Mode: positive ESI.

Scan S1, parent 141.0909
strong [over 10%]: 55.054 [C4H7+ (C4H6O2 lost)] 69.034 [C4H5O+ (C4H8O lost)] 87.044 [C4H7O2+ (C4H6 lost)] 141.091 [C8H13O2+ precursor]
weak [up to 10%]: 59.049 [C3H7O+ (C5H6O lost)] 95.086 [C7H11+ (CH2O2 lost)] 127.015
Result: The ion is C8H13O2+. Estimated probability 1.00. Retention time: 1071 s.

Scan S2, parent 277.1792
strong [over 10%]: 57.070 [C4H9+] 165.055 [C9H9O3+ (C8H16 lost)] 221.117 [C13H17O3+ (C4H8 lost)] 277.179 [C17H25O3+ precursor]
weak [up to 10%]: 193.122 [C12H17O2+ (C5H8O lost)]
Result: The ion is C17H25O3+. Estimated probability 1.00. Retention time: 1080 s.

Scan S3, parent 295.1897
strong [over 10%]: 57.070 [C4H9+] 83.086 [C6H11+] 85.028 [C4H5O2+] 101.023 [C4H5O3+ (C13H22O lost)] 139.112 [C9H15O+ (C8H12O3 lost)] 175.112 [C12H15O+ (C5H12O3 lost)] 179.107 [C11H15O2+ (C6H12O2 lost)] 193.123 [C12H17O2+ (C5H10O2 lost)] 203.107 221.117 [C13H17O3+ (C4H10O lost)] 239.128 [C13H19O4+ (C4H8 lost)] 295.189 [C17H27O4+ precursor]
weak [up to 10%]: 121.101 [C9H13+ (C8H14O4 lost)] 133.101 [C10H13+ (C7H14O4 lost)] 161.096 [C11H13O+ (C6H14O3 lost)] 165.055 [C9H9O3+ (C8H18O lost)] 249.185 [C16H25O2+ (CH2O2 lost)] 277.179 [C17H25O3+ (H2O lost)]
Result: C17H27O4+; most likely C17H26O4 as [M+H]+. No structure assigned. Estimated probability 0.87. Retention time: 1069 s.

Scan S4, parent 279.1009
strong [over 10%]: 167.086 [C13H11+ (C5H4O3 lost)] 195.081 [C14H11O+ (C4H4O2 lost)] 223.075 [C15H11O2+ (C3H4O lost)] 233.060 [C16H9O2+ (C2H6O lost)] 251.070 [C16H11O3+ (C2H4 lost)]
weak [up to 10%]: 179.086 [C14H11+ (C4H4O3 lost)]
Result: C18H15O3+; most likely C18H14O3 as [M+H]+. No structure assigned. Estimated probability 0.94. Retention time: 1098 s.
Ranked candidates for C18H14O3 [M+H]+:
  34% 2-ethoxy-3-phenylnaphthalene-1,4-dione, CCOC1=C(c2ccccc2)C(=O)c2ccccc2C1=O
  12% 2-ethoxy-6-phenylnaphthalene-1,4-dione, CCOC1=CC(=O)c2cc(-c3ccccc3)ccc2C1=O
  5% 2-(4-ethoxyphenyl)naphthalene-1,4-dione, CCOc1ccc(C2=CC(=O)c3ccccc3C2=O)cc1
  3% 2-ethoxy-5-phenylnaphthalene-1,4-dione, CCOC1=CC(=O)c2c(cccc2-c2ccccc2)C1=O
  46% other

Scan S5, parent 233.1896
strong [over 10%]: 95.086 [C7H11+ (C9H14O lost)] 105.070 [C8H9+ (C8H16O lost)] 113.096 [C7H13O+ (C9H12 lost)] 119.086 [C9H11+ (C7H14O lost)] 121.101 [C9H13+ (C7H12O lost)] 131.086 [C10H11+ (C6H14O lost)] 133.101 [C10H13+ (C6H12O lost)] 145.101 [C11H13+ (C5H12O lost)] 159.117 [C12H15+ (C4H10O lost)] 173.096 173.133 [C13H17+ (C3H8O lost)] 187.112 187.148 [C14H19+ (C2H6O lost)] 191.143 [C13H19O+ (C3H6 lost)] 205.159 [C14H21O+ (C2H4 lost)] 215.143 215.179 [C16H23+ (H2O lost)] 233.190 [C16H25O+ precursor]
Result: The ion is C16H25O+. Estimated probability 1.00. Retention time: 1077 s.

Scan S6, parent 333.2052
strong [over 10%]: 107.086 [C8H11+] 109.065 [C7H9O+] 121.101 [C9H13+] 122.081 149.096 [C10H13O+ (C10H16O3 lost)] 157.101 [C12H13+ (C8H16O4 lost)] 171.117 [C13H15+ (C7H14O4 lost)] 189.128 [C13H17O+ (C7H12O3 lost)] 215.143 [C15H19O+ (C5H10O3 lost)] 255.174 [C18H23O+ (C2H6O3 lost)] 259.094 269.190 [C19H25O+ (CH2O2 + H2O lost)] 273.184 [C18H25O2+ (C2H4O2 lost)] 287.200 [C19H27O2+ (CH2O2 lost)] 297.185 [C20H25O2+ (2 H2O lost)] 315.158 315.195 [C20H27O3+ (H2O lost)] 333.205 [C20H29O4+ precursor]
Result: The ion is C20H29O4+. Estimated probability 0.99. Retention time: 1066 s.

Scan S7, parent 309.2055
strong [over 10%]: 57.070 [C4H9+] 85.028 [C4H5O2+] 115.039 [C5H7O3+ (C13H22O lost)] 133.101 [C10H13+ (C8H16O4 lost)] 161.096 [C11H13O+ (C7H16O3 lost)] 175.112 [C12H15O+ (C6H14O3 lost)] 193.122 [C12H17O2+ (C6H12O2 lost)] 203.107 221.117 [C13H17O3+ (C5H12O lost)] 253.143 [C14H21O4+ (C4H8 lost)] 309.205 [C18H29O4+ precursor]
weak [up to 10%]: 83.086 [C6H11+] 95.086 [C7H11+] 179.107 [C11H15O2+ (C7H14O2 lost)] 241.031 249.185 [C16H25O2+ (C2H4O2 lost)] 277.179 [C17H25O3+ (CH4O lost)] 291.194
Result: The ion is C18H29O4+. Estimated probability 0.99. Retention time: 1083 s.

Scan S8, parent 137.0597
strong [over 10%]: 95.049 [C6H7O+ (C2H2O lost)] 137.060 [C8H9O2+ precursor]
weak [up to 10%]: 67.054 [C5H7+ (C3H2O2 lost)] 81.070 [C6H9+ (C2O2 lost)] 91.054 [C7H7+ (CH2O2 lost)] 95.086 109.065 [C7H9O+ (CO lost)] 109.101
Result: C8H9O2+; most likely C8H8O2 as [M+H]+. No structure assigned. Estimated probability 0.97. Retention time: 1082 s.
Ranked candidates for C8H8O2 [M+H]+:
  30% 4-Hydroxyacetophenone, CC(=O)c1ccc(O)cc1
  9% 3-Hydroxyacetophenone, CC(=O)c1cccc(O)c1
  4% Phenylacetic acid, O=C(O)Cc1ccccc1
  3% 4-(2-Furanyl)-3-buten-2-one, CC(=O)C=Cc1ccco1
  54% other

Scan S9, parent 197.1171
strong [over 10%]: 57.070 [C4H9+ (C7H8O3 lost)] 97.028 [C5H5O2+ (C6H12O lost)] 99.044 [C5H7O2+ (C6H10O lost)] 123.044 [C7H7O2+ (C4H10O lost)] 141.055 [C7H9O3+ (C4H8 lost)] 151.112 [C10H15O+ (CH2O2 lost)] 179.107 [C11H15O2+ (H2O lost)] 197.117 [C11H17O3+ precursor]
weak [up to 10%]: 81.033 [C5H5O+ (C6H12O2 lost)] 95.049 [C6H7O+ (C5H10O2 lost)] 95.086 [C7H11+ (C4H6O3 lost)] 101.079 107.085 [C8H11+ (C3H6O3 lost)] 109.101 [C8H13+ (C3H4O3 lost)] 135.117 [C10H15+ (CH2O3 lost)] 137.096 [C9H13O+ (C2H4O2 lost)]
Result: The ion is C11H17O3+. Estimated probability 1.00. Retention time: 1082 s.

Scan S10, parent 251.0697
strong [over 10%]: 167.086 [C13H11+ (C3O3 lost)] 179.086 [C14H11+ (C2O3 lost)] 195.081 [C14H11O+ (C2O2 lost)] 223.075 [C15H11O2+ (CO lost)] 233.060 [C16H9O2+ (H2O lost)]
weak [up to 10%]: 137.096 145.028 178.078 195.101 205.065 [C15H9O+ (CH2O2 lost)] 205.076 233.190 251.070 [C16H11O3+ precursor]
Result: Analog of 1-Hydroxyanthraquinone (O=C1c2ccccc2C(=O)c2c(O)cccc21); mass difference +26.0157, +C2H2. Likely C16H10O3, observed as [M+H]+. The link is tentative. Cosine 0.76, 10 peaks. Possibly an in-source product of S4. Retention time: 1099 s.

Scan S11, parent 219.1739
strong [over 10%]: 219.174 [C15H23O+ precursor]
weak [up to 10%]: 82.945 94.065 105.070 [C8H9+ (C7H14O lost)] 119.086 [C9H11+ (C6H12O lost)] 121.101 [C9H13+ (C6H10O lost)] 137.071 141.000 145.101 [C11H13+ (C4H10O lost)] 159.117 [C12H15+ (C3H8O lost)] 161.132 [C12H17+ (C3H6O lost)] 173.132 [C13H17+ (C2H6O lost)] 175.148 [C13H19+ (C2H4O lost)] 177.127 [C12H17O+ (C3H6 lost)] 177.164 [C13H21+ (C2H2O lost)] 201.128 201.164 [C15H21+ (H2O lost)] 203.143 [C14H19O+ (CH4 lost)]
Result: The ion is C15H23O+. Estimated probability 0.99. Retention time: 1098 s.

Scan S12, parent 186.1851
strong [over 10%]: 60.045 [C2H6NO+ (C9H18 lost)] 186.185 [C11H24NO+ precursor]
weak [up to 10%]: 57.070 [C4H9+ (C7H15NO lost)] 71.086 [C5H11+ (C6H13NO lost)]
Result: C11H24NO+; most likely C11H23NO as [M+H]+. No structure assigned. Estimated probability 0.99. Retention time: 1086 s.

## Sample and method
MS platform: Q Exactive HF
Study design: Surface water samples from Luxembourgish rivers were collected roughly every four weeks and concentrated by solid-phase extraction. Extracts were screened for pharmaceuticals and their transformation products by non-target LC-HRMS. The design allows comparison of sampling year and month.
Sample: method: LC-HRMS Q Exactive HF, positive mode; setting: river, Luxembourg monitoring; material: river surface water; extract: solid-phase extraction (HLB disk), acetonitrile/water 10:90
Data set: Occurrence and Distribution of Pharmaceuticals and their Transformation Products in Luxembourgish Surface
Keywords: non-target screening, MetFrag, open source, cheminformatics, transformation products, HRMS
